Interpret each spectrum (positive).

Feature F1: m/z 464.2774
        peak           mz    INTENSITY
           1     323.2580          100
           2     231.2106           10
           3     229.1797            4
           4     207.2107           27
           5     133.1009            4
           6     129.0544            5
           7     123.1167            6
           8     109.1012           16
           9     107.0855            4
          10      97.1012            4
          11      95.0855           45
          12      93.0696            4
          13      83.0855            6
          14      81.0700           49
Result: LPE 17:2, C22H42NO7P, [M+H]+; lysophosphatidylethanolamine by its class-specific fragments. Double-bond position and branching are not determined. Retention 4.0 min.
Fragment ions: 81.0700 C6H9+ | 83.0855 C6H11+ | 95.0855 C7H11+ | 107.0855 C8H11+ | 109.1012 C8H13+ | 123.1167 C9H15+ | 129.0544 C6H9O3+ | 133.1009 C10H13+ | 207.2107 C15H27+ | 231.2106 C17H27+ | 323.2580 C20H35O3+

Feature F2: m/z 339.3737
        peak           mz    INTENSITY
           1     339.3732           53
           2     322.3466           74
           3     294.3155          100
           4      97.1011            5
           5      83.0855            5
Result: Likely formula C22H46N2 ([M+H]+, ion C22H47N2+). Likely class: Organonitrogen compounds. Estimated probability 0.98. Retention 4.0 min.
Structure candidates for C22H46N2 [M+H]+, most likely first: 0.13 CCCCCCCCC=CCCCCCCCCCNCCCN (in silico) | 0.87 none of these
Fragment ions: 83.0855 C6H11+ | 97.1011 C7H13+ | 294.3155 C20H40N+ (loss of C2H7N) | 322.3466 C22H44N+ (loss of NH3) | 339.3732 C22H47N2+ (precursor)

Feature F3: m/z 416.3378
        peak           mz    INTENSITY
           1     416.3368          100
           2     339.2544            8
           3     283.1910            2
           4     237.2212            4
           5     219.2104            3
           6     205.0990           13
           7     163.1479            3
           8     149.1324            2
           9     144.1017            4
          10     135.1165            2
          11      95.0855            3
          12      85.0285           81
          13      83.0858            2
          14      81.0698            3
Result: [M+H]+ of CAR 16:0;O, C23H45NO5 (rule-based lipid annotation). The places of the oxygens and of any double bond are not determined. Retention 4.0 min.
Fragment ions: 85.0285 C4H5O2+ | 144.1017 C7H14NO2+ | 237.2212 C16H29O+ | 339.2544 C20H35O4+ (loss of C3H11NO) | 416.3368 C23H46NO5+ (precursor)

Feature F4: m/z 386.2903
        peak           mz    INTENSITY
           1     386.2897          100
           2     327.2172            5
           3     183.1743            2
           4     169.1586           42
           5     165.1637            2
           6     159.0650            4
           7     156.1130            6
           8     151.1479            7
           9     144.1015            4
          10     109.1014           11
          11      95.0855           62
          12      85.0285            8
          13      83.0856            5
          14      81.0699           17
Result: The ion is C21H40NO5+. Estimated probability 1.00. Retention 4.1 min.
Fragment ions: 81.0699 C6H9+ | 83.0856 C6H11+ | 85.0285 C4H5O2+ | 95.0855 C7H11+ | 109.1014 C8H13+ | 144.1015 C7H14NO2+ | 151.1479 C11H19+ | 159.0650 C7H11O4+ | 169.1586 C11H21O+ | 327.2172 C18H31O5+ (loss of C3H9N) | 386.2897 C21H40NO5+ (precursor)

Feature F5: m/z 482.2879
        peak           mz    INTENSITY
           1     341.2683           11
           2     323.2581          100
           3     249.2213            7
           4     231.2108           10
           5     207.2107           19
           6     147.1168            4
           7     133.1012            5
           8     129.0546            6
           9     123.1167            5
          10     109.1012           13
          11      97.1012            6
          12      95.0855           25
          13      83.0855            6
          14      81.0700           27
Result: The ion is C22H45NO8P+. Likely class: Glycerophospholipids. Estimated probability 0.99. Retention 4.1 min.
Fragment ions: 81.0700 C6H9+ | 83.0855 C6H11+ | 95.0855 C7H11+ | 97.1012 C7H13+ | 109.1012 C8H13+ | 123.1167 C9H15+ | 129.0546 C6H9O3+ | 133.1012 C10H13+ | 207.2107 C15H27+ | 231.2108 C17H27+ | 249.2213 C17H29O+ | 323.2581 C20H35O3+ | 341.2683 C20H37O4+

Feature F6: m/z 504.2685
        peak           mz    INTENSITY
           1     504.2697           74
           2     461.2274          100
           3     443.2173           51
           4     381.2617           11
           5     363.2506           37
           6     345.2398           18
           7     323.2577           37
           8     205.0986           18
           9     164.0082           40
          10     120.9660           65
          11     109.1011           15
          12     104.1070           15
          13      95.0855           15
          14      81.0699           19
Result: The ion is C22H44NNaO8P+. Likely class: Glycerophospholipids. Estimated probability 0.98. Retention 4.1 min.
Fragment ions: 81.0699 C6H9+ | 95.0855 C7H11+ | 104.1070 C5H14NO+ | 109.1011 C8H13+ | 164.0082 C2H8NNaO4P+ | 323.2577 C20H35O3+ | 363.2506 C20H36NaO4+ | 381.2617 C20H38NaO5+ | 443.2173 C20H37NaO7P+ (loss of C2H7NO) | 461.2274 C20H39NaO8P+ (loss of C2H5N) | 504.2697 C22H44NNaO8P+ (precursor)

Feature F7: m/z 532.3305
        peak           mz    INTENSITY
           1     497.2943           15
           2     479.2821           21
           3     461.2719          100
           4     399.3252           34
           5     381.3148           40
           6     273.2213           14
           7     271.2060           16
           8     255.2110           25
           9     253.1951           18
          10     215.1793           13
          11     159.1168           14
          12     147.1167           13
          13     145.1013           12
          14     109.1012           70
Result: Likely formula C27H46O7S ([M+NH4]+, ion C27H50NO7S+). Likely class: Steroids and steroid derivatives. Estimated probability 0.98. Retention 4.1 min.
Fragment ions: 109.1012 C8H13+ | 145.1013 C11H13+ | 147.1167 C11H15+ | 159.1168 C12H15+ | 215.1793 C16H23+ | 253.1951 C19H25+ | 255.2110 C19H27+ | 271.2060 C19H27O+ | 273.2213 C19H29O+ | 461.2719 C27H41O4S+ (loss of H9NO3) | 479.2821 C27H43O5S+ (loss of 2 H2O + NH3) | 497.2943 C27H45O6S+ (loss of H2O + NH3)

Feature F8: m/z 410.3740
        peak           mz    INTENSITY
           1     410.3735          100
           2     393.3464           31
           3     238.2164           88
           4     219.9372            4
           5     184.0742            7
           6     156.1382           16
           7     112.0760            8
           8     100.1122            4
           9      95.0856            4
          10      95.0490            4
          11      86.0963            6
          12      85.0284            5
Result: Likely formula C24H47N3O2 ([M+H]+, ion C24H48N3O2+). Estimated probability 0.92. Retention 4.1 min.
Fragment ions: 85.0284 C4H5O2+ | 86.0963 C5H12N+ | 95.0490 C6H7O+ | 95.0856 C7H11+ | 100.1122 C6H14N+ | 112.0760 C6H10NO+ | 156.1382 C9H18NO+ | 238.2164 C15H28NO+ | 393.3464 C24H45N2O2+ (loss of NH3) | 410.3735 C24H48N3O2+ (precursor)

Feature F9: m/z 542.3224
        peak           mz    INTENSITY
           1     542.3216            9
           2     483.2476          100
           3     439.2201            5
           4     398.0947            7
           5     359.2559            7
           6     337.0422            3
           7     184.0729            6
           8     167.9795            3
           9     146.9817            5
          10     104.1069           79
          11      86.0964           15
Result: Likely formula C26H50NO7P ([M+Na]+, ion C26H50NNaO7P+). Likely class: Glycerophospholipids. Estimated probability 0.97. Retention 4.1 min.
Fragment ions: 86.0964 C5H12N+ | 104.1069 C5H14NO+ | 146.9817 C2H5NaO4P+ | 359.2559 C21H36NaO3+ | 483.2476 C23H41NaO7P+ (loss of C3H9N) | 542.3216 C26H50NNaO7P+ (precursor)

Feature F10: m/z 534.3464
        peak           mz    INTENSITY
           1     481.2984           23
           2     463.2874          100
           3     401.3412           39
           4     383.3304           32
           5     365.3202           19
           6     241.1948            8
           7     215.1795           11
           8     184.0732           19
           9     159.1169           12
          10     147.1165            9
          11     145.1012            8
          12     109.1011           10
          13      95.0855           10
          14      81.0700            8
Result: Likely formula C27H48O7S ([M+NH4]+, ion C27H52NO7S+). Likely class: Steroids and steroid derivatives. Estimated probability 0.98. Retention 4.1 min.
Structure candidates for C27H48O7S [M+NH4]+, most likely first: 0.13 CC(CCCC(C)C1CCC2C3C(O)CC4CC(O)CCC4(C)C3CC(O)C12C)COS(=O)(=O)O (in silico) | 0.87 none of these
Fragment ions: 81.0700 C6H9+ | 95.0855 C7H11+ | 109.1011 C8H13+ | 145.1012 C11H13+ | 147.1165 C11H15+ | 159.1169 C12H15+ | 215.1795 C16H23+ | 241.1948 C18H25+ | 463.2874 C27H43O4S+ (loss of H9NO3) | 481.2984 C27H45O5S+ (loss of 2 H2O + NH3)

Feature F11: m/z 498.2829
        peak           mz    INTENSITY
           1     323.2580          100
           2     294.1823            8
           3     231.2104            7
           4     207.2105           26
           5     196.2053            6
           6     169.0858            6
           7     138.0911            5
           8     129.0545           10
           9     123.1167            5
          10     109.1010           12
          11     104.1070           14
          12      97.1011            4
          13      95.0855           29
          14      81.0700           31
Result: The ion is C22H45NO9P+. Another ion of the same compound would help confirm this. Estimated probability 0.92. Retention 4.1 min.
Fragment ions: 81.0700 C6H9+ | 95.0855 C7H11+ | 97.1011 C7H13+ | 104.1070 C5H14NO+ | 109.1010 C8H13+ | 123.1167 C9H15+ | 129.0545 C6H9O3+ | 138.0911 C8H12NO+ | 169.0858 C9H13O3+ | 196.2053 C13H26N+ | 207.2105 C15H27+ | 231.2104 C17H27+ | 294.1823 C13H29NO4P+ | 323.2580 C20H35O3+

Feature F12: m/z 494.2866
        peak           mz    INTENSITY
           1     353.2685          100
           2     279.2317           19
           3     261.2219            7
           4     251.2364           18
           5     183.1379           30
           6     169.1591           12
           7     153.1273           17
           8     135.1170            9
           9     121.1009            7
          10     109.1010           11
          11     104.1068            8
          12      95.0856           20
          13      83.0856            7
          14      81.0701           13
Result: The ion is C23H45NO8P+. Likely class: Glycerophospholipids. Estimated probability 0.99. Retention 4.2 min.
Fragment ions: 81.0701 C6H9+ | 83.0856 C6H11+ | 95.0856 C7H11+ | 104.1068 C5H14NO+ | 109.1010 C8H13+ | 121.1009 C9H13+ | 135.1170 C10H15+ | 153.1273 C10H17O+ | 169.1591 C11H21O+ | 183.1379 C11H19O2+ | 251.2364 C17H31O+ | 261.2219 C18H29O+ | 279.2317 C18H31O2+ | 353.2685 C21H37O4+

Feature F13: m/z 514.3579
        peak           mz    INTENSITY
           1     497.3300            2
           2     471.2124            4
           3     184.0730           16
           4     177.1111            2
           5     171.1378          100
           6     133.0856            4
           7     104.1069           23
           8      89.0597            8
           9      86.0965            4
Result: The ion is C24H52NO10+. Likely class: Fatty Acyls. Estimated probability 0.96. Retention 4.2 min.
Fragment ions: 89.0597 C4H9O2+ | 171.1378 C10H19O2+

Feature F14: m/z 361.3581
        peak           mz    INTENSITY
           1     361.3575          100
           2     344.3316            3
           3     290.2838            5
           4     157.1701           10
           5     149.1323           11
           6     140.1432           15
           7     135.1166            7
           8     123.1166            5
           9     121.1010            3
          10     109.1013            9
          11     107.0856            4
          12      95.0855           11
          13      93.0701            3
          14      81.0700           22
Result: Likely formula C24H44N2 ([M+H]+, ion C24H45N2+). Estimated probability 0.96. Retention 4.2 min.
Structure candidates for C24H44N2 [M+H]+, most likely first: 0.21 CC(C)=CCCC(C)=CCCC(C)=CCN(CC=C(C)C)CCCCN (in silico) | 0.79 none of these
Fragment ions: 81.0700 C6H9+ | 93.0701 C7H9+ | 95.0855 C7H11+ | 107.0856 C8H11+ | 109.1013 C8H13+ | 121.1010 C9H13+ | 123.1166 C9H15+ | 135.1166 C10H15+ | 140.1432 C9H18N+ | 149.1323 C11H17+ | 157.1701 C9H21N2+ | 290.2838 C20H36N+ (loss of C4H9N) | 344.3316 C24H42N+ (loss of NH3) | 361.3575 C24H45N2+ (precursor)

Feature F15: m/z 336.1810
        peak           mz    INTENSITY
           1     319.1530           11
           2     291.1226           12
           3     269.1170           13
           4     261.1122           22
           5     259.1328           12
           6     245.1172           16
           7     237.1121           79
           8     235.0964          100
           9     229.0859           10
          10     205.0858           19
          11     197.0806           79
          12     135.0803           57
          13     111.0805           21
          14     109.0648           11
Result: The ion is C18H26NO5+. Estimated probability 0.93. Retention 4.2 min.
Fragment ions: 109.0648 C7H9O+ | 111.0805 C7H11O+ | 135.0803 C9H11O+ | 197.0806 C10H13O4+ | 205.0858 C12H13O3+ | 235.0964 C13H15O4+ | 237.1121 C13H17O4+ (loss of C5H9NO) | 245.1172 C15H17O3+ (loss of C3H9NO2) | 259.1328 C16H19O3+ (loss of C2H7NO2) | 261.1122 C15H17O4+ (loss of C3H9NO) | 269.1170 C17H17O3+ (loss of CH9NO2) | 291.1226 C16H19O5+ (loss of C2H7N) | 319.1530 C18H23O5+ (loss of NH3)

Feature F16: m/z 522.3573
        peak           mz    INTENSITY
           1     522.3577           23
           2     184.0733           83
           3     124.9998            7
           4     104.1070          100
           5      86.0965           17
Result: The ion is C26H53NO7P+. Likely class: Glycerophospholipids. Estimated probability 1.00. Retention 4.3 min.
Fragment ions: 86.0965 C5H12N+ | 104.1070 C5H14NO+ | 124.9998 C2H6O4P+ | 522.3577 C26H53NO7P+ (precursor)

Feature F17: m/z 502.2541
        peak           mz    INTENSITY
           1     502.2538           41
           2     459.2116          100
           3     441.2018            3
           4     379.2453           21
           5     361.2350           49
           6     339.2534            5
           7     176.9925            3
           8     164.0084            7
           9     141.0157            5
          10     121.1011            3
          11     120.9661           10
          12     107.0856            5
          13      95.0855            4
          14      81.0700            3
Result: Likely formula C22H42NO8P ([M+Na]+, ion C22H42NNaO8P+). Estimated probability 0.99. Retention 4.3 min.
Fragment ions: 107.0856 C8H11+ | 141.0157 C4H6NaO4+ | 164.0084 C2H8NNaO4P+ | 339.2534 C20H35O4+ | 361.2350 C20H34NaO4+ | 379.2453 C20H36NaO5+ | 459.2116 C20H37NaO8P+ (loss of C2H5N) | 502.2538 C22H42NNaO8P+ (precursor)

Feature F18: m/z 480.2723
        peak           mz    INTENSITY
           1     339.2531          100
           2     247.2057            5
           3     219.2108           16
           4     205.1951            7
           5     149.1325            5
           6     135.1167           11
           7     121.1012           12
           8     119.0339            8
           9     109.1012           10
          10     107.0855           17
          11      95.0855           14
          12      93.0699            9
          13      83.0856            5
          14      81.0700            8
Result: The ion is C22H43NO8P+. Likely class: Glycerophospholipids. Estimated probability 0.99. Retention 4.3 min.
Fragment ions: 81.0700 C6H9+ | 83.0856 C6H11+ | 93.0699 C7H9+ | 95.0855 C7H11+ | 107.0855 C8H11+ | 109.1012 C8H13+ | 119.0339 C4H7O4+ | 121.1012 C9H13+ | 135.1167 C10H15+ | 149.1325 C11H17+ | 205.1951 C15H25+ | 219.2108 C16H27+ | 247.2057 C17H27O+ | 339.2531 C20H35O4+

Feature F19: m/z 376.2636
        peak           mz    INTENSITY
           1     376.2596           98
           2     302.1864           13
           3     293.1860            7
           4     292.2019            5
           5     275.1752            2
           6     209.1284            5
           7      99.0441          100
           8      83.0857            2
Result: No confident match or formula. Retention 4.3 min.

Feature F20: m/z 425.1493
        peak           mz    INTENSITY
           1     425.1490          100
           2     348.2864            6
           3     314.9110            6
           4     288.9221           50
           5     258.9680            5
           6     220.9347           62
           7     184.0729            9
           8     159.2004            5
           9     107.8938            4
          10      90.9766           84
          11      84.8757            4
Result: Unassigned. Retention 4.4 min.

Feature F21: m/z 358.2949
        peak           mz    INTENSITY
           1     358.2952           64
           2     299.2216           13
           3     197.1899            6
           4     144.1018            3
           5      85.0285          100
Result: CAR 13:0, C20H39NO4, [M+H]+; acylcarnitine by its class-specific fragments. The spectrum gives chain length, not branching or attachment site. Retention 4.4 min.
Fragment ions: 85.0285 C4H5O2+ | 197.1899 C13H25O+ | 299.2216 C17H31O4+ (loss of C3H9N) | 358.2952 C20H40NO4+ (precursor)

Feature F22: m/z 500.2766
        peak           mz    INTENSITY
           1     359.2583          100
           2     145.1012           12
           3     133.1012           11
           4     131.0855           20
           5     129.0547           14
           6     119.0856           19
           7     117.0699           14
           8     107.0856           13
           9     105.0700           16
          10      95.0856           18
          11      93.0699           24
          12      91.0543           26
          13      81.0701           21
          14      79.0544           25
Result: Lipid: LPE 20:5 (C25H42NO7P, [M+H]+). The chain is known only by its carbons and double bonds. Retention 4.4 min.
Fragment ions: 79.0544 C6H7+ | 81.0701 C6H9+ | 91.0543 C7H7+ | 93.0699 C7H9+ | 95.0856 C7H11+ | 105.0700 C8H9+ | 107.0856 C8H11+ | 117.0699 C9H9+ | 119.0856 C9H11+ | 129.0547 C6H9O3+ | 131.0855 C10H11+ | 133.1012 C10H13+ | 145.1012 C11H13+ | 359.2583 C23H35O3+

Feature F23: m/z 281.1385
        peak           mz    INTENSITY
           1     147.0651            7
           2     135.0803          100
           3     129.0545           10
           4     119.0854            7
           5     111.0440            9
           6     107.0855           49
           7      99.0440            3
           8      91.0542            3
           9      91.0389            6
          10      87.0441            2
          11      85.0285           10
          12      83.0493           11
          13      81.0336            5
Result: The ion is C15H21O5+. Estimated probability 0.99. Retention 4.4 min.
Structure candidates for C15H22O6 [M+H-H2O]+, most likely first: 0.09 Cc1ccc(C2OC(CO)C(O)C(C(O)CO)O2)cc1C | 0.05 Cc1ccc(C2OCC(O)C(C(O)C(O)CO)O2)c(C)c1 | 0.86 none of these
Fragment ions: 81.0336 C5H5O+ | 83.0493 C5H7O+ | 85.0285 C4H5O2+ | 91.0389 C3H7O3+ | 107.0855 C8H11+ | 111.0440 C6H7O2+ | 119.0854 C9H11+ | 129.0545 C6H9O3+ | 135.0803 C9H11O+ | 147.0651 C6H11O4+

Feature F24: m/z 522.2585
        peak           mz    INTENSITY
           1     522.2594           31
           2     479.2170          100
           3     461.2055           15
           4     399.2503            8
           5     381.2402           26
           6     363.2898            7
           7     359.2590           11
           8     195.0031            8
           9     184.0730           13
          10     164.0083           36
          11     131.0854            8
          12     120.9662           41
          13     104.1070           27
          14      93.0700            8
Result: The ion is C25H42NNaO7P+. Likely class: Glycerophospholipids. Estimated probability 0.98. Retention 4.5 min.
Fragment ions: 93.0700 C7H9+ | 104.1070 C5H14NO+ | 131.0854 C10H11+ | 164.0083 C2H8NNaO4P+ | 195.0031 C3H9NaO6P+ | 359.2590 C23H35O3+ | 363.2898 C23H39O3+ | 461.2055 C23H35NaO6P+ (loss of C2H7NO) | 479.2170 C23H37NaO7P+ (loss of C2H5N) | 522.2594 C25H42NNaO7P+ (precursor)

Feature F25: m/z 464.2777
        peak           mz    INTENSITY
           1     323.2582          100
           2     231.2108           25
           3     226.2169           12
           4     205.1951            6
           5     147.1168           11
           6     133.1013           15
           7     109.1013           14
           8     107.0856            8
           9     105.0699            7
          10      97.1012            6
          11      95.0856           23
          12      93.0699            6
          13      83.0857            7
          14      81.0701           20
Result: LPE 17:2, C22H42NO7P, [M+H]+; lysophosphatidylethanolamine by its class-specific fragments. The chain is known only by its carbons and double bonds. Retention 4.6 min.
Fragment ions: 81.0701 C6H9+ | 83.0857 C6H11+ | 93.0699 C7H9+ | 95.0856 C7H11+ | 97.1012 C7H13+ | 105.0699 C8H9+ | 107.0856 C8H11+ | 109.1013 C8H13+ | 133.1013 C10H13+ | 147.1168 C11H15+ | 205.1951 C15H25+ | 226.2169 C14H28NO+ | 231.2108 C17H27+ | 323.2582 C20H35O3+

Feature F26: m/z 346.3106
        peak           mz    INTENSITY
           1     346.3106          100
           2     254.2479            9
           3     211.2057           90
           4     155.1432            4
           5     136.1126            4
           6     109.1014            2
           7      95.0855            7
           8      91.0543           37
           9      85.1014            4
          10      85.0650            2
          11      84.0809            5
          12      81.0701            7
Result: Likely formula C23H40NO ([M]+, ion C23H40NO+). Likely class: Benzene and substituted derivatives. Estimated probability 0.97. Retention 4.6 min.
Structure candidates for C23H40NO [M]+, most likely first: 0.17 CCCCCCCCCCC(=O)CCC[N+](C)(C)Cc1ccccc1 (in silico) | 0.83 none of these
Fragment ions: 81.0701 C6H9+ | 84.0809 C5H10N+ | 85.1014 C6H13+ | 91.0543 C7H7+ | 95.0855 C7H11+ | 155.1432 C10H19O+ | 211.2057 C14H27O+ | 254.2479 C16H32NO+ (loss of C7H8) | 346.3106 C23H40NO+ (precursor)

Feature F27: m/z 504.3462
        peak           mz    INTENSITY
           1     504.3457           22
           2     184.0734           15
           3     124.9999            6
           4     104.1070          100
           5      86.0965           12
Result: Likely formula C26H50NO6P ([M+H]+, ion C26H51NO6P+). Likely class: Glycerophospholipids. Estimated probability 0.91. Retention 4.6 min.
Fragment ions: 86.0965 C5H12N+ | 104.1070 C5H14NO+ | 124.9999 C2H6O4P+ | 504.3457 C26H51NO6P+ (precursor)

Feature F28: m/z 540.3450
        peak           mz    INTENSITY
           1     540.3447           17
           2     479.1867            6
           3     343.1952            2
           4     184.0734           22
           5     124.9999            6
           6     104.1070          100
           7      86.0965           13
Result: The ion is C29H51NO6P+. Likely class: Glycerophospholipids. Estimated probability 0.96. Retention 4.6 min.
Fragment ions: 86.0965 C5H12N+ | 104.1070 C5H14NO+ | 124.9999 C2H6O4P+ | 540.3447 C29H51NO6P+ (precursor)

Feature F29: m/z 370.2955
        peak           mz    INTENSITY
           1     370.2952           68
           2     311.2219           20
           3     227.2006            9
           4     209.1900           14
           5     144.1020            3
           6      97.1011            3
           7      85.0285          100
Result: acylcarnitine; CAR 14:1; C21H39NO4; [M+H]+. The chain is known only by its carbons and double bonds. Retention 4.6 min.
Fragment ions: 85.0285 C4H5O2+ | 209.1900 C14H25O+ | 227.2006 C14H27O2+ | 311.2219 C18H31O4+ (loss of C3H9N) | 370.2952 C21H40NO4+ (precursor)

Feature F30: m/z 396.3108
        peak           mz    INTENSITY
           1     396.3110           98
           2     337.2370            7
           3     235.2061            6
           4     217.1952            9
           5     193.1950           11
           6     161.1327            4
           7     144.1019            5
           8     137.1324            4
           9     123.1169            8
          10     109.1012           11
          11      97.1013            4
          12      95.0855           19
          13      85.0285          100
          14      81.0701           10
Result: acylcarnitine; CAR 16:2; C23H41NO4; [M+H]+. Retention 4.6 min.
Fragment ions: 81.0701 C6H9+ | 85.0285 C4H5O2+ | 95.0855 C7H11+ | 97.1013 C7H13+ | 109.1012 C8H13+ | 123.1169 C9H15+ | 137.1324 C10H17+ | 144.1019 C7H14NO2+ | 161.1327 C12H17+ | 193.1950 C14H25+ | 217.1952 C16H25+ | 235.2061 C16H27O+ | 337.2370 C20H33O4+ (loss of C3H9N) | 396.3110 C23H42NO4+ (precursor)

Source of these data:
Species: Tunicata
Acquired on: Q Exactive
Preparation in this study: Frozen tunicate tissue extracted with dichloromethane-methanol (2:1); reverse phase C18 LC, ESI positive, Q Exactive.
Strain: Didemnum sp - Yellow
Extract: dichloromethane-methanol (2:1)
Method: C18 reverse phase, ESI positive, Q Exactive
Material: tunicate tissue
Dataset: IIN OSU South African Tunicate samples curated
